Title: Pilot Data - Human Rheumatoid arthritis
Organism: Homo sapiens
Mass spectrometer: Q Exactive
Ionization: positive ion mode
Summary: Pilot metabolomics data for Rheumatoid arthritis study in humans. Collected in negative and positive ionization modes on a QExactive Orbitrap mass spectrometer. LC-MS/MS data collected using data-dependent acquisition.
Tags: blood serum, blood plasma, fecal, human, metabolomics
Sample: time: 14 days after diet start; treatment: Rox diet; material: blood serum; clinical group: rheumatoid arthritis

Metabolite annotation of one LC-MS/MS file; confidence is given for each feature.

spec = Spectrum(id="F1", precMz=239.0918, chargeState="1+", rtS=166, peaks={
    79.0545: 1.16,
    91.0546: 1.15,
    91.8645: 1.41,
    108.0014: 1.18,
    121.0641: 1.24,
    133.0647: 1.73,
    147.0804: 3.07,
    149.0964: 2.43,
    151.0395: 1.66,
    161.0598: 2.04,
    165.0548: (4.09, "C9H9O3+ loss of C3H6O2"),
    175.0751: 3.29,
    177.0904: 1.71,
    179.0704: (100.00, "C10H11O3+ loss of C2H4O2"),
    193.0860: (97.27, "C11H13O3+ loss of CH2O2"),
    197.0808: 1.41,
    203.0703: 1.16,
    221.0807: (10.83, "C12H13O4+ loss of H2O"),
    239.0913: (31.45, "C12H15O5+ (precursor)")
})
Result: Likely formula C12H14O5 ([M+H]+, ion C12H15O5+).
Candidates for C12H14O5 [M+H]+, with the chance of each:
- 3-carboxy-4-methyl-5-propylene-2-furanpropanoic acid, CC=Cc1oc(CCC(=O)O)c(C(=O)O)c1C (0.40)
- 3,4-dimethyl-5-carboxyethyl-2-furanacrylic acid, Cc1c(C=CC(=O)O)oc(CCC(=O)O)c1C (0.05)
- something else (0.55)

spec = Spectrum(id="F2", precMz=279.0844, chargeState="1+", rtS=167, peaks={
    80.9481: 7.76,
    133.9988: 6.37,
    149.0232: (39.26, "C8H5O3+"),
    261.0740: (47.17, "C12H14NaO5+ loss of H2O"),
    279.0840: (100.00, "C12H16NaO6+ (precursor)")
})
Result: Ion formula C12H16NaO6+; adduct and structure open.

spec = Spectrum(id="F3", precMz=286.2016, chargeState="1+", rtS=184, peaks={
    60.0813: (7.73, "C3H10N+"),
    85.0286: (100.00, "C4H5O2+"),
    97.1014: (6.44, "C7H13+"),
    125.0964: 1.86,
    144.1019: 2.43,
    227.1283: (14.05, "C12H19O4+ loss of C3H9N"),
    262.9290: 2.39,
    286.2017: (45.87, "C15H28NO4+ (precursor)")
})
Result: Ion formula C15H28NO4+; adduct and structure open. Class: Fatty Acyls.

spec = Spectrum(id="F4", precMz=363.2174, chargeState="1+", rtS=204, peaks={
    97.0650: (21.62, "C6H9O+"),
    107.0855: 6.98,
    109.0654: (9.71, "C7H9O+"),
    121.0649: (91.50, "C8H9O+"),
    123.0806: (9.97, "C8H11O+"),
    133.1020: 7.73,
    135.0814: (7.07, "C9H11O+"),
    143.0846: 8.64,
    145.1018: (11.40, "C11H13+"),
    147.0805: (8.31, "C10H11O+"),
    147.1168: (12.32, "C11H15+"),
    157.1020: (16.17, "C12H13+"),
    159.1169: (7.12, "C12H15+"),
    171.1166: (7.39, "C13H15+"),
    183.1167: (10.10, "C14H15+"),
    206.7744: 7.31,
    229.1596: 9.25,
    233.1344: 7.57,
    267.1747: (16.55, "C19H23O+ loss of C2H8O4"),
    269.1912: (10.22, "C19H25O+ loss of C2H6O4"),
    279.1749: (7.73, "C20H23O+ loss of CH8O4"),
    281.1896: (10.22, "C20H25O+ loss of CH6O4"),
    291.1745: (10.57, "C21H23O+ loss of H8O4"),
    297.1862: (9.59, "C20H25O2+ loss of CH6O3"),
    309.1858: (12.55, "C21H25O2+ loss of 3 H2O"),
    327.1960: (28.00, "C21H27O3+ loss of 2 H2O"),
    345.2041: 10.24,
    363.2177: (100.00, "C21H31O5+ (precursor)")
})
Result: Formula C21H30O5, ion [M+H]+. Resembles Hydrocortisone (CC12CCC(=O)C=C1CCC1C2C(O)CC2(C)C1CCC2(O)C(=O)CO) but not peak for peak; possibly an isomer. Class: Steroids and steroid derivatives.

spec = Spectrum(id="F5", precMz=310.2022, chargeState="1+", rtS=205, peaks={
    60.0812: 3.84,
    85.0286: (100.00, "C4H5O2+"),
    93.0700: (8.23, "C7H9+"),
    121.1013: (11.74, "C9H13+"),
    251.1286: (7.03, "C14H19O4+ loss of C3H9N"),
    284.1675: 4.27,
    310.2017: (40.26, "C17H28NO4+ (precursor)")
})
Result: [M+H]+ of CAR 10:3, C17H27NO4 (rule-based lipid annotation).

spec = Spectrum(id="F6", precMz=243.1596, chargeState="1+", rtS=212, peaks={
    55.0548: (11.39, "C4H7+"),
    69.0702: (72.22, "C5H9+"),
    81.1164: 4.34,
    82.9179: 4.15,
    83.0857: (86.67, "C6H11+"),
    111.0805: (31.62, "C7H11O+"),
    119.0286: 4.44,
    129.0906: (5.41, "C7H13O2+"),
    139.0757: (6.30, "C8H11O2+"),
    157.0864: (15.11, "C8H13O3+ loss of C5H10O"),
    175.0967: (49.73, "C8H15O4+ loss of C5H8"),
    225.1481: (8.64, "C13H21O3+ loss of H2O"),
    243.1591: (100.00, "C13H23O4+ (precursor)")
})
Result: Likely formula C13H22O4 ([M+H]+, ion C13H23O4+).
Candidates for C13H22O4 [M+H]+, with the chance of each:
- 1,7-dioxacyclopentadecane-8,15-dione, O=C1CCCCCCC(=O)OCCCCCO1 (0.23)
- 3,3-dimethyl-1,5-dioxacyclotridecane-6,13-dione, CC1(C)COC(=O)CCCCCCC(=O)OC1 (0.16)
- 2,4-dimethyl-1,5-dioxacyclotridecane-6,13-dione, CC1CC(C)OC(=O)CCCCCCC(=O)O1 (0.07)
- 2,2-dimethyl-1,5-dioxacyclotridecane-6,13-dione, CC1(C)CCOC(=O)CCCCCCC(=O)O1 (0.04)
- something else (0.50)

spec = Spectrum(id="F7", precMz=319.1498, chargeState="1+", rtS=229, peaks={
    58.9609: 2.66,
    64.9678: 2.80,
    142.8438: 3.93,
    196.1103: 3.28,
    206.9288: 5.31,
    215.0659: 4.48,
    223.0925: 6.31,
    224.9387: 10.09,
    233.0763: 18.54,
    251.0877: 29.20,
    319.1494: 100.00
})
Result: No annotation.

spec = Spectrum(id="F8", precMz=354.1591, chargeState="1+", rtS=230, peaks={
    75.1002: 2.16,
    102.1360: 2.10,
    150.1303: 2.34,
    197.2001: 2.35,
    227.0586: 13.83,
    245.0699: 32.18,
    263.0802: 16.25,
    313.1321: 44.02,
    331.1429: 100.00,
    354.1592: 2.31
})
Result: No annotation.

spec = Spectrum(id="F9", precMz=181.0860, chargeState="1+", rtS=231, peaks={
    57.0340: (1.88, "C3H5O+"),
    65.0389: 0.87,
    67.0546: (1.25, "C5H7+"),
    69.0338: 0.61,
    71.0495: (8.26, "C4H7O+"),
    79.0544: (2.96, "C6H7+"),
    91.0543: (1.13, "C7H7+ loss of C3H6O3"),
    93.0336: (2.04, "C6H5O+ loss of C4H8O2"),
    93.0700: (2.62, "C7H9+ loss of C3H4O3"),
    95.0855: (2.72, "C7H11+ loss of C3H2O3"),
    107.0492: (1.22, "C7H7O+ loss of C3H6O2"),
    107.0855: (2.13, "C8H11+ loss of C2H2O3"),
    111.0805: 0.64,
    113.0234: (2.30, "C5H5O3+ loss of C5H8"),
    116.9720: 1.21,
    117.0699: 0.73,
    121.0284: (3.89, "C7H5O2+ loss of C3H8O"),
    121.0648: (1.64, "C8H9O+ loss of C2H4O2"),
    123.0803: 0.75,
    127.0391: (0.94, "C6H7O3+ loss of C4H6"),
    135.0441: (3.46, "C8H7O2+ loss of C2H6O"),
    135.0804: (4.29, "C9H11O+ loss of CH2O2"),
    139.0390: (18.43, "C7H7O3+ loss of C3H6"),
    140.0682: 0.66,
    152.0468: 1.44,
    153.0547: (15.33, "C8H9O3+ loss of C2H4"),
    163.0755: (22.74, "C10H11O2+ loss of H2O"),
    181.0860: (100.00, "C10H13O3+ (precursor)")
})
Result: Likely formula C10H12O3 ([M+H]+, ion C10H13O3+).
Candidates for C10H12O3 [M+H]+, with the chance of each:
- 1-(2,4-Dihydroxyphenyl)-1-butanone, CCCC(=O)c1ccc(O)cc1O (0.07)
- 4-hydroxy-6-[(E)-pent-1-enyl]pyran-2-one, CCCC=Cc1cc(O)cc(=O)o1 (0.05)
- something else (0.88)

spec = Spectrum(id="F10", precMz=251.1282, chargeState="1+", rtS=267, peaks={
    59.9627: 1.85,
    67.0545: 1.78,
    68.0992: 1.58,
    84.9601: 3.16,
    90.9741: 1.51,
    135.0442: 2.71,
    139.0390: (5.87, "C7H7O3+"),
    153.0545: (12.02, "C8H9O3+ loss of C6H10O"),
    186.9479: 2.29,
    204.9574: 9.32,
    209.1174: (100.00, "C12H17O3+ loss of C2H2O"),
    251.1267: (2.18, "C14H19O4+ (precursor)")
})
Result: Ion formula C14H19O4+; adduct and structure open.
Candidates, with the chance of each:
- CCCCCc1oc(CCC(=O)O)c(C(=O)O)c1C as [M+H-H2O]+ (0.12)
- (7-methoxy-2,2-dimethyl-3,4-dihydrochromen-6-yl) acetate, COc1cc2c(cc1OC(C)=O)CCC(C)(C)O2 as [M+H]+ (0.10)
- something else (0.78)

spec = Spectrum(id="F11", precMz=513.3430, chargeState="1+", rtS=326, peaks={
    55.0548: (8.73, "C4H7+"),
    67.0544: (7.29, "C5H7+"),
    69.0702: (66.50, "C5H9+"),
    79.0542: (9.60, "C6H7+"),
    83.0857: (19.09, "C6H11+"),
    93.0701: (10.31, "C7H9+"),
    97.1012: (46.70, "C7H13+"),
    107.0856: (21.85, "C8H11+"),
    125.0961: (60.25, "C8H13O+"),
    153.0912: (22.97, "C9H13O2+"),
    161.1338: 7.88,
    171.1015: (18.79, "C9H15O3+"),
    189.1122: (100.00, "C9H17O4+"),
    221.1540: (19.84, "C14H21O2+"),
    239.1641: (25.10, "C14H23O3+"),
    257.1747: (49.19, "C14H25O4+"),
    427.2693: (39.92, "C23H39O7+ loss of C5H10O"),
    513.3426: (55.18, "C28H49O8+ (precursor)")
})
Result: Likely formula C28H48O8 ([M+H]+, ion C28H49O8+).
Candidates, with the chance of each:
- CC1(C)COC(=O)CCCCCCCC(=O)OCC(C)(C)COC(=O)CCCCCCCC(=O)OC1 as [M+H]+ (in silico) (0.08)
- 1,7-dioxacyclohexadecane-8,16-dione, O=C1CCCCCCCC(=O)OCCCCCO1 as [2M+H]+ (0.06)
- 3,3-dimethyl-1,5-dioxacyclotetradecane-6,14-dione, CC1(C)COC(=O)CCCCCCCC(=O)OC1 as [2M+H]+ (0.04)
- O=C1CCCCCCCC(=O)OCCCCCOC(=O)CCCCCCCC(=O)OCCCCCO1 as [M+H]+ (in silico) (0.03)
- something else (0.79)
